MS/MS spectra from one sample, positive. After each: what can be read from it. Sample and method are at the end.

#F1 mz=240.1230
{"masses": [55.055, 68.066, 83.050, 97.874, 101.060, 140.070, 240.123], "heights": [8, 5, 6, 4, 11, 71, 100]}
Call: Composition C12H18NO4+; not identified further. tR 1.1 min.
Annotated peaks: 240.123: C12H18NO4+ (precursor); 140.070: C7H10NO2+; 101.060: C5H9O2+; 83.050: C5H7O+; 55.055: C4H7+
Ranked candidates for C12H17NO4 [M+H]+: 0.17 CCc1c(O)c(=O)ccn1CCCCC(=O)O (in silico); 0.83 not listed

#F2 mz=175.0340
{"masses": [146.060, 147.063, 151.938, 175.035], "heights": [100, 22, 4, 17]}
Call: No confident match or formula. tR 1.3 min.

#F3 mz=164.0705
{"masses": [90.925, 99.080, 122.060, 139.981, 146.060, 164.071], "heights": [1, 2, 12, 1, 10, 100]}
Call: C9H10NO2+; most likely C9H9NO2 as [M+H]+. No structure assigned. tR 1.3 min.
Annotated peaks: 164.071: C9H10NO2+ (precursor); 146.060: C9H8NO+ (loss of H2O); 122.060: C7H8NO+ (loss of C2H2O)
Ranked candidates for C9H9NO2 [M+H]+: 0.22 7-Hydroxy-3,4-dihydrocarbostyril, O=C1CCc2ccc(O)cc2N1; 0.11 1-(2H-furo[2,3-c]pyridin-6-yl)ethanone, CC(=O)N1C=CC2=CCOC2=C1; 0.10 4a,8a-dihydro-4H-isoquinoline-1,3-dione, O=C1CC2C=CC=CC2C(=O)N1; 0.57 not listed

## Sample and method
Source: Rattus norvegicus
Acquired on: Q Exactive
Preparation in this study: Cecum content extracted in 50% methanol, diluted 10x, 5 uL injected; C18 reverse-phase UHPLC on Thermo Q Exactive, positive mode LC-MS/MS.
Setting: site NY
Material: cecum
Extract: 50% MeOH
Method: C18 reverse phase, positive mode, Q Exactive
Title: CMI - SEED - Cecum Metabolomics
MassIVE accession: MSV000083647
